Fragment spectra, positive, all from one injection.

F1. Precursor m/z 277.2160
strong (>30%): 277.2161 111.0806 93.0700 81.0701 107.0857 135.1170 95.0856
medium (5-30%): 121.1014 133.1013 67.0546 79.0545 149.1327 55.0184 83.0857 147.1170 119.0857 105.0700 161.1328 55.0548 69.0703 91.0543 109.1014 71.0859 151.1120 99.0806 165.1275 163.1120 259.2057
The ion is C18H29O2+. Confidence 1.00. Retention 3.2 min.
Annotated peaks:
55.0184 = C3H3O+
55.0548 = C4H7+
67.0546 = C5H7+
69.0703 = C5H9+
71.0859 = C5H11+
79.0545 = C6H7+
81.0701 = C6H9+
83.0857 = C6H11+
91.0543 = C7H7+
93.0700 = C7H9+
95.0856 = C7H11+
99.0806 = C6H11O+
105.0700 = C8H9+
107.0857 = C8H11+
109.1014 = C8H13+
111.0806 = C7H11O+
119.0857 = C9H11+
121.1014 = C9H13+
133.1013 = C10H13+
135.1170 = C10H15+
147.1170 = C11H15+
149.1327 = C11H17+
151.1120 = C10H15O+
161.1328 = C12H17+
163.1120 = C11H15O+
165.1275 = C11H17O+
259.2057 = C18H27O+
277.2161 = C18H29O2+ precursor

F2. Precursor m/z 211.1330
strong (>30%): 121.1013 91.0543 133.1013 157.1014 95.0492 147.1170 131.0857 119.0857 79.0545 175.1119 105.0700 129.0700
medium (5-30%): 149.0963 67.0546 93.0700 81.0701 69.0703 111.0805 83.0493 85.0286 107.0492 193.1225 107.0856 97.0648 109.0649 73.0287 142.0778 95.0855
Likely formula C12H18O3 ([M+H]+, ion C12H19O3+). Confidence 0.72. Retention 3.0 min.
Annotated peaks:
67.0546 = C5H7+
69.0703 = C5H9+
73.0287 = C3H5O2+
79.0545 = C6H7+
81.0701 = C6H9+
83.0493 = C5H7O+
85.0286 = C4H5O2+
91.0543 = C7H7+
93.0700 = C7H9+
95.0492 = C6H7O+
95.0855 = C7H11+
97.0648 = C6H9O+
105.0700 = C8H9+
107.0492 = C7H7O+
107.0856 = C8H11+
109.0649 = C7H9O+
111.0805 = C7H11O+
119.0857 = C9H11+
121.1013 = C9H13+
129.0700 = C10H9+
131.0857 = C10H11+
133.1013 = C10H13+
147.1170 = C11H15+
149.0963 = C10H13O+
157.1014 = C12H13+
175.1119 = C12H15O+
193.1225 = C12H17O2+

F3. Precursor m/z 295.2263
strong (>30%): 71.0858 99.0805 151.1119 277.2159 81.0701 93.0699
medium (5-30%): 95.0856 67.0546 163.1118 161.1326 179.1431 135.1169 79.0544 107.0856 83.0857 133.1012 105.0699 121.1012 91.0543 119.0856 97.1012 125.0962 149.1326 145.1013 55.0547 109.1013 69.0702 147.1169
The ion is C18H31O3+. Confidence 1.00. Retention 3.0 min.
Annotated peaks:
55.0547 = C4H7+
67.0546 = C5H7+
69.0702 = C5H9+
71.0858 = C5H11+
79.0544 = C6H7+
81.0701 = C6H9+
83.0857 = C6H11+
91.0543 = C7H7+
93.0699 = C7H9+
95.0856 = C7H11+
97.1012 = C7H13+
99.0805 = C6H11O+
105.0699 = C8H9+
107.0856 = C8H11+
109.1013 = C8H13+
119.0856 = C9H11+
121.1012 = C9H13+
125.0962 = C8H13O+
133.1012 = C10H13+
135.1169 = C10H15+
145.1013 = C11H13+
147.1169 = C11H15+
149.1326 = C11H17+
151.1119 = C10H15O+
161.1326 = C12H17+
163.1118 = C11H15O+
179.1431 = C12H19O+
277.2159 = C18H29O2+

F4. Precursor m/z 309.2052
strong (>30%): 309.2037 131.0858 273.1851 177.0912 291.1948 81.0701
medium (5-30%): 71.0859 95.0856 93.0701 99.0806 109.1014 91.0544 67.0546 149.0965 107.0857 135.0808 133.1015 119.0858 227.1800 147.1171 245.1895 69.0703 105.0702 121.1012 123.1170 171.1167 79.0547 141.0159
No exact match. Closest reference: FA 18:2;O3 ([M+H-H2O]+ 311.2217), shifted by -2.0157 (-H2). Ion formula C18H29O4+. The formula is firmer than the structure. Retention 3.3 min.
Annotated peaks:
67.0546 = C5H7+
69.0703 = C5H9+
79.0547 = C6H7+
81.0701 = C6H9+
91.0544 = C7H7+
93.0701 = C7H9+
95.0856 = C7H11+
105.0702 = C8H9+
107.0857 = C8H11+
109.1014 = C8H13+
119.0858 = C9H11+
121.1012 = C9H13+
123.1170 = C9H15+
131.0858 = C10H11+
133.1015 = C10H13+
135.0808 = C9H11O+
147.1171 = C11H15+
149.0965 = C10H13O+
227.1800 = C17H23+
273.1851 = C18H25O2+
291.1948 = C18H27O3+
309.2037 = C18H29O4+ precursor

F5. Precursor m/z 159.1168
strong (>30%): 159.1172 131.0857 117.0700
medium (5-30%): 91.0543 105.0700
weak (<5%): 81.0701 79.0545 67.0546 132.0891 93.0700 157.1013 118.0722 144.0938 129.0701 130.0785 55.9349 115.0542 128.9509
The ion is C12H15+. Confidence 1.00. Retention 3.1 min.
Annotated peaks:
67.0546 = C5H7+
79.0545 = C6H7+
81.0701 = C6H9+
91.0543 = C7H7+
93.0700 = C7H9+
105.0700 = C8H9+
117.0700 = C9H9+
131.0857 = C10H11+
159.1172 = C12H15+ precursor

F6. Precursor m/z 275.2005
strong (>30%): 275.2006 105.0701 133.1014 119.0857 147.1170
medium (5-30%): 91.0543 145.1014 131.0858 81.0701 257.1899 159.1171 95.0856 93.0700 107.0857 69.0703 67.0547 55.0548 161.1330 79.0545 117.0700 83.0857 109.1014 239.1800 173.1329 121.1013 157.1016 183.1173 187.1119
The ion is C18H27O2+. Class: Fatty Acyls. Confidence 1.00. Retention 3.3 min.
Annotated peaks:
55.0548 = C4H7+
67.0547 = C5H7+
69.0703 = C5H9+
79.0545 = C6H7+
81.0701 = C6H9+
83.0857 = C6H11+
91.0543 = C7H7+
93.0700 = C7H9+
95.0856 = C7H11+
105.0701 = C8H9+
107.0857 = C8H11+
109.1014 = C8H13+
117.0700 = C9H9+
119.0857 = C9H11+
121.1013 = C9H13+
131.0858 = C10H11+
133.1014 = C10H13+
145.1014 = C11H13+
147.1170 = C11H15+
157.1016 = C12H13+
159.1171 = C12H15+
161.1330 = C12H17+
173.1329 = C13H17+
187.1119 = C13H15O+
239.1800 = C18H23+
257.1899 = C18H25O+
275.2006 = C18H27O2+ precursor

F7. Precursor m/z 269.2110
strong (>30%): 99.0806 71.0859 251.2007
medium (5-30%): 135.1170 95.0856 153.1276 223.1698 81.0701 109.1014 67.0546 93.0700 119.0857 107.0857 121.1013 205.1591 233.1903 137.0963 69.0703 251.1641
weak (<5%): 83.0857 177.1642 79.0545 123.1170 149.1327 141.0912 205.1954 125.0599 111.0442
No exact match. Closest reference: FA 18:2;O ([M+H]+ 297.2424), shifted by -28.0313 (-C2H4). Ion C16H29O3+, neutral C16H28O3. Suggests C2H4 fewer (chain two carbons shorter). Treat the relationship as a lead only. Retention 3.4 min.
Annotated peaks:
67.0546 = C5H7+
69.0703 = C5H9+
71.0859 = C5H11+
79.0545 = C6H7+
81.0701 = C6H9+
83.0857 = C6H11+
93.0700 = C7H9+
95.0856 = C7H11+
99.0806 = C6H11O+
107.0857 = C8H11+
109.1014 = C8H13+
119.0857 = C9H11+
121.1013 = C9H13+
123.1170 = C9H15+
135.1170 = C10H15+
137.0963 = C9H13O+
149.1327 = C11H17+
153.1276 = C10H17O+
205.1954 = C15H25+
233.1903 = C16H25O+
251.2007 = C16H27O2+

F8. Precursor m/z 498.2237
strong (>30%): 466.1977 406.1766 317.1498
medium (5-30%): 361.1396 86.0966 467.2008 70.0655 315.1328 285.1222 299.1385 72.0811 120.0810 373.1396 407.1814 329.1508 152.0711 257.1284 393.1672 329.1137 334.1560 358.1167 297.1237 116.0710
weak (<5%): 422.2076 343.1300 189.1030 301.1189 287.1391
Likely formula C26H31N3O7 ([M+H]+, ion C26H32N3O7+). Confidence 0.95. Retention 3.0 min.
Annotated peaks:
70.0655 = C4H8N+
72.0811 = C4H10N+
86.0966 = C5H12N+
116.0710 = C5H10NO2+
120.0810 = C8H10N+
152.0711 = C8H10NO2+
189.1030 = C11H13N2O+
257.1284 = C15H17N2O2+
285.1222 = C16H17N2O3+
287.1391 = C16H19N2O3+
297.1237 = C17H17N2O3+
299.1385 = C17H19N2O3+
301.1189 = C16H17N2O4+
315.1328 = C17H19N2O4+
317.1498 = C17H21N2O4+
329.1137 = C17H17N2O5+
329.1508 = C18H21N2O4+
334.1560 = C20H20N3O2+
343.1300 = C18H19N2O5+
361.1396 = C18H21N2O6+
373.1396 = C19H21N2O6+
393.1672 = C19H25N2O7+
406.1766 = C23H24N3O4+
422.2076 = C24H28N3O4+
466.1977 = C25H28N3O6+

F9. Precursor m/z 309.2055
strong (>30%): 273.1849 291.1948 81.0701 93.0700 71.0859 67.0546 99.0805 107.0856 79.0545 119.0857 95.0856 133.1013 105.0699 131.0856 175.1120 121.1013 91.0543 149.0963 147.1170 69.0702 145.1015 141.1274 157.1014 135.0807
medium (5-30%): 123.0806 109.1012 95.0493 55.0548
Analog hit: FA 18:2;O3 | [M+H-H2O]+ | delta -2.0157 | -H2. That gives C18H29O4+. The link is tentative. Retention 2.9 min.
Annotated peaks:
55.0548 = C4H7+
67.0546 = C5H7+
69.0702 = C5H9+
79.0545 = C6H7+
81.0701 = C6H9+
91.0543 = C7H7+
93.0700 = C7H9+
95.0493 = C6H7O+
95.0856 = C7H11+
105.0699 = C8H9+
107.0856 = C8H11+
109.1012 = C8H13+
119.0857 = C9H11+
121.1013 = C9H13+
123.0806 = C8H11O+
131.0856 = C10H11+
133.1013 = C10H13+
135.0807 = C9H11O+
145.1015 = C11H13+
147.1170 = C11H15+
149.0963 = C10H13O+
157.1014 = C12H13+
175.1120 = C12H15O+
273.1849 = C18H25O2+
291.1948 = C18H27O3+

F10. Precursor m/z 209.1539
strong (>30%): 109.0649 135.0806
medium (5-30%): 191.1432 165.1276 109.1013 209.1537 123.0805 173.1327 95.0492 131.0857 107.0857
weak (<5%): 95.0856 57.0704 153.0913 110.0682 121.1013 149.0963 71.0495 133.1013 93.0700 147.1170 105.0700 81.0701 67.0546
Likely formula C13H20O2 ([M+H]+, ion C13H21O2+). Confidence 0.84. Retention 2.7 min.
Annotated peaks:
57.0704 = C4H9+
95.0492 = C6H7O+
95.0856 = C7H11+
107.0857 = C8H11+
109.0649 = C7H9O+
109.1013 = C8H13+
123.0805 = C8H11O+
131.0857 = C10H11+
135.0806 = C9H11O+
153.0913 = C9H13O2+
165.1276 = C11H17O+
173.1327 = C13H17+
191.1432 = C13H19O+
209.1537 = C13H21O2+ precursor

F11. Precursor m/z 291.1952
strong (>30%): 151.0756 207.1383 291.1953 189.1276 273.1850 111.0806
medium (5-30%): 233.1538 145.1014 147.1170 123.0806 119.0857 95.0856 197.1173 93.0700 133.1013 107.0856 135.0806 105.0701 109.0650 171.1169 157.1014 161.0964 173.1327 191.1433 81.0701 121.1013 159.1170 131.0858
The ion is C18H27O3+. Confidence 0.99. Retention 3.3 min.
Annotated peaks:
81.0701 = C6H9+
93.0700 = C7H9+
95.0856 = C7H11+
105.0701 = C8H9+
107.0856 = C8H11+
109.0650 = C7H9O+
111.0806 = C7H11O+
119.0857 = C9H11+
121.1013 = C9H13+
123.0806 = C8H11O+
131.0858 = C10H11+
133.1013 = C10H13+
135.0806 = C9H11O+
145.1014 = C11H13+
147.1170 = C11H15+
151.0756 = C9H11O2+
157.1014 = C12H13+
159.1170 = C12H15+
161.0964 = C11H13O+
171.1169 = C13H15+
173.1327 = C13H17+
189.1276 = C13H17O+
191.1433 = C13H19O+
197.1173 = C11H17O3+
207.1383 = C13H19O2+
233.1538 = C15H21O2+
273.1850 = C18H25O2+
291.1953 = C18H27O3+ precursor

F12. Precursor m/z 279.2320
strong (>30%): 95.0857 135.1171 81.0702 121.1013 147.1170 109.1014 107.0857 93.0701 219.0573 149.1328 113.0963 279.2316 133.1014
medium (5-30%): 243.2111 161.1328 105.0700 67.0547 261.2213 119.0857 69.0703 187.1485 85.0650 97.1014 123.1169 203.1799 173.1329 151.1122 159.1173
Precursor ion composition C18H31O2+; no structure assigned. Retention 3.3 min.
Annotated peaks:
67.0547 = C5H7+
69.0703 = C5H9+
81.0702 = C6H9+
85.0650 = C5H9O+
93.0701 = C7H9+
95.0857 = C7H11+
97.1014 = C7H13+
105.0700 = C8H9+
107.0857 = C8H11+
109.1014 = C8H13+
113.0963 = C7H13O+
119.0857 = C9H11+
121.1013 = C9H13+
123.1169 = C9H15+
133.1014 = C10H13+
135.1171 = C10H15+
147.1170 = C11H15+
149.1328 = C11H17+
151.1122 = C10H15O+
161.1328 = C12H17+
203.1799 = C15H23+
243.2111 = C18H27+
261.2213 = C18H29O+
279.2316 = C18H31O2+ precursor

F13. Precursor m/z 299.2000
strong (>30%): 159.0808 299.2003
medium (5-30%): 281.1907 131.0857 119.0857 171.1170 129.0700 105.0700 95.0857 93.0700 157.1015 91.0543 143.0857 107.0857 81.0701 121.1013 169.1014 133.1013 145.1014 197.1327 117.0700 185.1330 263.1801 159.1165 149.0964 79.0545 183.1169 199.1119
The ion is C20H27O2+. Confidence 1.00. Retention 3.3 min.
Annotated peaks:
79.0545 = C6H7+
81.0701 = C6H9+
91.0543 = C7H7+
93.0700 = C7H9+
95.0857 = C7H11+
105.0700 = C8H9+
107.0857 = C8H11+
117.0700 = C9H9+
119.0857 = C9H11+
121.1013 = C9H13+
129.0700 = C10H9+
131.0857 = C10H11+
133.1013 = C10H13+
143.0857 = C11H11+
145.1014 = C11H13+
149.0964 = C10H13O+
157.1015 = C12H13+
159.0808 = C11H11O+
159.1165 = C12H15+
169.1014 = C13H13+
171.1170 = C13H15+
183.1169 = C14H15+
185.1330 = C14H17+
197.1327 = C15H17+
199.1119 = C14H15O+
263.1801 = C20H23+
281.1907 = C20H25O+
299.2003 = C20H27O2+ precursor

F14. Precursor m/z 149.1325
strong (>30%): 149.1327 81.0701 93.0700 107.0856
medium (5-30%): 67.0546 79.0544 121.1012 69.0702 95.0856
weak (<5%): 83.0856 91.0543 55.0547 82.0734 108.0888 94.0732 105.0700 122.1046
The ion is C11H17+. Confidence 1.00. Retention 3.1 min.
Annotated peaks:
55.0547 = C4H7+
67.0546 = C5H7+
69.0702 = C5H9+
79.0544 = C6H7+
81.0701 = C6H9+
83.0856 = C6H11+
91.0543 = C7H7+
93.0700 = C7H9+
95.0856 = C7H11+
107.0856 = C8H11+
121.1012 = C9H13+
149.1327 = C11H17+ precursor

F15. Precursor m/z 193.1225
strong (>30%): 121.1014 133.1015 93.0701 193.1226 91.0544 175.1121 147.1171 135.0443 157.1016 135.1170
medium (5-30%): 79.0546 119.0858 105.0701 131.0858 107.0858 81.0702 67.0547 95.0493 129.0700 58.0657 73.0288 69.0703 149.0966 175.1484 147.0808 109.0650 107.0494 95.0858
The ion is C12H17O2+. Confidence 1.00. Retention 3.1 min.
Annotated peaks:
67.0547 = C5H7+
69.0703 = C5H9+
73.0288 = C3H5O2+
79.0546 = C6H7+
81.0702 = C6H9+
91.0544 = C7H7+
93.0701 = C7H9+
95.0493 = C6H7O+
95.0858 = C7H11+
105.0701 = C8H9+
107.0494 = C7H7O+
107.0858 = C8H11+
109.0650 = C7H9O+
119.0858 = C9H11+
121.1014 = C9H13+
129.0700 = C10H9+
131.0858 = C10H11+
133.1015 = C10H13+
135.0443 = C8H7O2+
135.1170 = C10H15+
147.0808 = C10H11O+
147.1171 = C11H15+
149.0966 = C10H13O+
157.1016 = C12H13+
175.1121 = C12H15O+
193.1226 = C12H17O2+ precursor

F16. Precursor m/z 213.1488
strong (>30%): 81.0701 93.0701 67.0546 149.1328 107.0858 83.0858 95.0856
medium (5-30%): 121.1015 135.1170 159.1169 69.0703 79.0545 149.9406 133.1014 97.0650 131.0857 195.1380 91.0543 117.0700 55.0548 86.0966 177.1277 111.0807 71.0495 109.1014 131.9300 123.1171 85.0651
Precursor ion composition C12H21O3+; no structure assigned. Retention 3.1 min.
Annotated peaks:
55.0548 = C4H7+
67.0546 = C5H7+
69.0703 = C5H9+
71.0495 = C4H7O+
79.0545 = C6H7+
81.0701 = C6H9+
83.0858 = C6H11+
85.0651 = C5H9O+
91.0543 = C7H7+
93.0701 = C7H9+
95.0856 = C7H11+
97.0650 = C6H9O+
107.0858 = C8H11+
109.1014 = C8H13+
111.0807 = C7H11O+
117.0700 = C9H9+
121.1015 = C9H13+
123.1171 = C9H15+
131.0857 = C10H11+
133.1014 = C10H13+
135.1170 = C10H15+
149.1328 = C11H17+
159.1169 = C12H15+
177.1277 = C12H17O+
195.1380 = C12H19O2+

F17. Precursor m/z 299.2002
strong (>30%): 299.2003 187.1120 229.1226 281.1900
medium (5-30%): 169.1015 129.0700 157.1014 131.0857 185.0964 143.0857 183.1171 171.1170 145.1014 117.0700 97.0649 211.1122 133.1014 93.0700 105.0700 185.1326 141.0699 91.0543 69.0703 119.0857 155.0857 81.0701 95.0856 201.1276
The ion is C20H27O2+. Confidence 1.00. Retention 3.1 min.
Annotated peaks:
69.0703 = C5H9+
81.0701 = C6H9+
91.0543 = C7H7+
93.0700 = C7H9+
95.0856 = C7H11+
97.0649 = C6H9O+
105.0700 = C8H9+
117.0700 = C9H9+
119.0857 = C9H11+
129.0700 = C10H9+
131.0857 = C10H11+
133.1014 = C10H13+
141.0699 = C11H9+
143.0857 = C11H11+
145.1014 = C11H13+
155.0857 = C12H11+
157.1014 = C12H13+
169.1015 = C13H13+
171.1170 = C13H15+
183.1171 = C14H15+
185.0964 = C13H13O+
185.1326 = C14H17+
187.1120 = C13H15O+
201.1276 = C14H17O+
211.1122 = C15H15O+
229.1226 = C15H17O2+
281.1900 = C20H25O+
299.2003 = C20H27O2+ precursor

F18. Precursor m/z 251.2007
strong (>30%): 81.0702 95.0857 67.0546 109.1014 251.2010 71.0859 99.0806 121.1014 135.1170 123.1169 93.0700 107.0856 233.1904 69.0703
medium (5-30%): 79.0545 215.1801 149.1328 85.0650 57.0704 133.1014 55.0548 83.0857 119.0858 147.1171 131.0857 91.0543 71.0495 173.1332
Formula only (level 4): ion C16H27O2+; adduct uncertain. Retention 3.2 min.
Annotated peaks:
55.0548 = C4H7+
57.0704 = C4H9+
67.0546 = C5H7+
69.0703 = C5H9+
71.0495 = C4H7O+
71.0859 = C5H11+
79.0545 = C6H7+
81.0702 = C6H9+
83.0857 = C6H11+
85.0650 = C5H9O+
91.0543 = C7H7+
93.0700 = C7H9+
95.0857 = C7H11+
99.0806 = C6H11O+
107.0856 = C8H11+
109.1014 = C8H13+
119.0858 = C9H11+
121.1014 = C9H13+
123.1169 = C9H15+
131.0857 = C10H11+
133.1014 = C10H13+
135.1170 = C10H15+
147.1171 = C11H15+
149.1328 = C11H17+
173.1332 = C13H17+
215.1801 = C16H23+
233.1904 = C16H25O+
251.2010 = C16H27O2+ precursor

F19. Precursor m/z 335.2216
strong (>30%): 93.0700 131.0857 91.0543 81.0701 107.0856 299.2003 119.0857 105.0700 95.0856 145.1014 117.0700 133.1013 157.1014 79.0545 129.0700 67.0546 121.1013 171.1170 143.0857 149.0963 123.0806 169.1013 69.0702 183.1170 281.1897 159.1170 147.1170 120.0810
Level 2: 7-hydroxy-1,4a-dimethyl-9-oxo-7-propan-2-yl-2,3,4,4b,5,6,10,10a-octahydrophenanthrene-1-carboxylic acid | C20H30O4 | [M+H]+ | CC(C)C1(O)C=C2C(=O)CC3C(C)(C(=O)O)CCCC3(C)C2CC1 A positional isomer or stereoisomer could give the same spectrum. Compound class: Lipids and lipid-like molecules > Prenol lipids. Retention 3.1 min.
Annotated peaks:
67.0546 = C5H7+
69.0702 = C5H9+
79.0545 = C6H7+
81.0701 = C6H9+
91.0543 = C7H7+
93.0700 = C7H9+
95.0856 = C7H11+
105.0700 = C8H9+
107.0856 = C8H11+
117.0700 = C9H9+
119.0857 = C9H11+
121.1013 = C9H13+
123.0806 = C8H11O+
129.0700 = C10H9+
131.0857 = C10H11+
133.1013 = C10H13+
143.0857 = C11H11+
145.1014 = C11H13+
147.1170 = C11H15+
149.0963 = C10H13O+
157.1014 = C12H13+
159.1170 = C12H15+
169.1013 = C13H13+
171.1170 = C13H15+
183.1170 = C14H15+

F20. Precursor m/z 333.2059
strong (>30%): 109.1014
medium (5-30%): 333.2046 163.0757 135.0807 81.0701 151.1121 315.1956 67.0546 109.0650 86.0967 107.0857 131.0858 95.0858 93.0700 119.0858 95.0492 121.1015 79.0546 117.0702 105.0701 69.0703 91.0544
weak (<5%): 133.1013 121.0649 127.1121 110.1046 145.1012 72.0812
The ion is C20H29O4+. Confidence 1.00. Retention 3.2 min.
Annotated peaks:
67.0546 = C5H7+
69.0703 = C5H9+
79.0546 = C6H7+
81.0701 = C6H9+
91.0544 = C7H7+
93.0700 = C7H9+
95.0492 = C6H7O+
95.0858 = C7H11+
105.0701 = C8H9+
107.0857 = C8H11+
109.0650 = C7H9O+
109.1014 = C8H13+
117.0702 = C9H9+
119.0858 = C9H11+
121.0649 = C8H9O+
121.1015 = C9H13+
127.1121 = C8H15O+
131.0858 = C10H11+
133.1013 = C10H13+
135.0807 = C9H11O+
145.1012 = C11H13+
151.1121 = C10H15O+
163.0757 = C10H11O2+
315.1956 = C20H27O3+
333.2046 = C20H29O4+ precursor

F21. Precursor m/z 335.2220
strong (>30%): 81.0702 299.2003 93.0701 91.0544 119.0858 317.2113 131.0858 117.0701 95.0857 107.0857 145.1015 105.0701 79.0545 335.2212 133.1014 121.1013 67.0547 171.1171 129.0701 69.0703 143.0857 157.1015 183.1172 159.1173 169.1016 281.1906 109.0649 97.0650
The ion is C20H31O4+. Confidence 1.00. Retention 3.4 min.
Annotated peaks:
67.0547 = C5H7+
69.0703 = C5H9+
79.0545 = C6H7+
81.0702 = C6H9+
91.0544 = C7H7+
93.0701 = C7H9+
95.0857 = C7H11+
97.0650 = C6H9O+
105.0701 = C8H9+
107.0857 = C8H11+
109.0649 = C7H9O+
117.0701 = C9H9+
119.0858 = C9H11+
121.1013 = C9H13+
129.0701 = C10H9+
131.0858 = C10H11+
133.1014 = C10H13+
143.0857 = C11H11+
145.1015 = C11H13+
157.1015 = C12H13+
159.1173 = C12H15+
169.1016 = C13H13+
171.1171 = C13H15+
183.1172 = C14H15+
281.1906 = C20H25O+
299.2003 = C20H27O2+
317.2113 = C20H29O3+
335.2212 = C20H31O4+ precursor

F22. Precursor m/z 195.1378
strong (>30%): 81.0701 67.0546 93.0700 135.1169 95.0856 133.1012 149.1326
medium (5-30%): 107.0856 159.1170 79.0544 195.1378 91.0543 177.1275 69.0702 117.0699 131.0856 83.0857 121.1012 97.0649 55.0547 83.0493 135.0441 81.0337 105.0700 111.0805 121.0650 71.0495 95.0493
The ion is C12H19O2+. Confidence 1.00. Retention 2.8 min.
Annotated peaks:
55.0547 = C4H7+
67.0546 = C5H7+
69.0702 = C5H9+
71.0495 = C4H7O+
79.0544 = C6H7+
81.0337 = C5H5O+
81.0701 = C6H9+
83.0493 = C5H7O+
83.0857 = C6H11+
91.0543 = C7H7+
93.0700 = C7H9+
95.0493 = C6H7O+
95.0856 = C7H11+
97.0649 = C6H9O+
105.0700 = C8H9+
107.0856 = C8H11+
111.0805 = C7H11O+
117.0699 = C9H9+
121.0650 = C8H9O+
121.1012 = C9H13+
131.0856 = C10H11+
133.1012 = C10H13+
135.1169 = C10H15+
149.1326 = C11H17+
159.1170 = C12H15+
177.1275 = C12H17O+
195.1378 = C12H19O2+ precursor

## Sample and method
Source given for the study: environmental samples
Acquired on: Q Exactive
Study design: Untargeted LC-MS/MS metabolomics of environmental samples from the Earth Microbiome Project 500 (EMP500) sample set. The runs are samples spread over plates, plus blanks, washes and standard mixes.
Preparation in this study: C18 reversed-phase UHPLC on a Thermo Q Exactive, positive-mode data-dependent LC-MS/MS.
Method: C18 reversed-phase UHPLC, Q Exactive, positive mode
Dataset: EMP 500 Metabolomics
